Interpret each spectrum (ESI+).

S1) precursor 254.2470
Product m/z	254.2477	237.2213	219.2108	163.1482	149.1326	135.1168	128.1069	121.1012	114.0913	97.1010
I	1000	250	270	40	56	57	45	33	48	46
Likely formula C16H31NO ([M+H]+, ion C16H32NO+). Class: Fatty Acyls. (p = 0.91). RT 32.3 min.
Peak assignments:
- 97.1010: C7H13+ (loss of C9H19NO)
- 114.0913: C6H12NO+ (loss of C10H20)
- 121.1012: C9H13+ (loss of C7H19NO)
- 128.1069: C7H14NO+ (loss of C9H18)
- 135.1168: C10H15+ (loss of C6H17NO)
- 219.2108: C16H27+ (loss of H2O + NH3)
- 237.2213: C16H29O+ (loss of NH3)
- 254.2477: precursor

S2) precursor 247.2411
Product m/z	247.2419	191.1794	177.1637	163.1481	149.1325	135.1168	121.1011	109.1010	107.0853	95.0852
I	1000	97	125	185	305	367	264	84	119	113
Composition C18H31+; not identified further. (p = 1.00). RT 32.3 min.
Peak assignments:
- 95.0852: C7H11+ (loss of C11H20)
- 107.0853: C8H11+ (loss of C10H20)
- 109.1010: C8H13+ (loss of C10H18)
- 121.1011: C9H13+ (loss of C9H18)
- 135.1168: C10H15+ (loss of C8H16)
- 149.1325: C11H17+ (loss of C7H14)
- 163.1481: C12H19+ (loss of C6H12)
- 177.1637: C13H21+ (loss of C5H10)
- 191.1794: C14H23+ (loss of C4H8)
- 247.2419: precursor

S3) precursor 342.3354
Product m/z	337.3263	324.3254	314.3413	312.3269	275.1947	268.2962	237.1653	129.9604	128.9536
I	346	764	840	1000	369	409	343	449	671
Composition C21H44NO2+; not identified further. (p = 0.96). RT 32.5 min.
Peak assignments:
- 312.3269: C20H42NO+ (loss of CH2O)
- 314.3413: C20H44NO+ (loss of CO)
- 324.3254: C21H42NO+ (loss of H2O)

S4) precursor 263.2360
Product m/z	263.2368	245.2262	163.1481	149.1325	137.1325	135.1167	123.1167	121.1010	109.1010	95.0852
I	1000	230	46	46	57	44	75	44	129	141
Composition C18H31O+; not identified further. Class: Fatty Acyls. (p = 1.00). RT 32.9 min.
Peak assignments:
- 95.0852: C7H11+ (loss of C11H20O)
- 109.1010: C8H13+ (loss of C10H18O)
- 121.1010: C9H13+ (loss of C9H18O)
- 123.1167: C9H15+ (loss of C9H16O)
- 135.1167: C10H15+ (loss of C8H16O)
- 137.1325: C10H17+ (loss of C8H14O)
- 149.1325: C11H17+ (loss of C7H14O)
- 163.1481: C12H19+ (loss of C6H12O)
- 245.2262: C18H29+ (loss of H2O)
- 263.2368: precursor

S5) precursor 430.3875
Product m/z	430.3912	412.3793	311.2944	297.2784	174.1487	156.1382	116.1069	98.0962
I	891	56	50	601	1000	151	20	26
Likely formula C25H51NO4 ([M+H]+, ion C25H52NO4+). Class: Fatty Acyls. (p = 0.98). RT 33.2 min.
Peak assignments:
- 156.1382: C9H18NO+
- 174.1487: C9H20NO2+
- 297.2784: C19H37O2+ (loss of C6H15NO2)
- 311.2944: C20H39O2+ (loss of C5H13NO2)
- 412.3793: C25H50NO3+ (loss of H2O)
- 430.3912: precursor
Possible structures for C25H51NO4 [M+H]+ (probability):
- CCCCCCCCCCCCCCCC(=O)OC(C)CN(CC(C)O)CC(C)O (in silico) (17%)
- not listed (83%)

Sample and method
Organism or sample type: Homo sapiens
Mass spectrometer: LTQ Orbitrap Velos
Run details: material: Calu-3 2B4 cells; time: 7 hours; treatment: MERS-CoV delta35 mutant infection; method: lipidomics, positive mode
Study: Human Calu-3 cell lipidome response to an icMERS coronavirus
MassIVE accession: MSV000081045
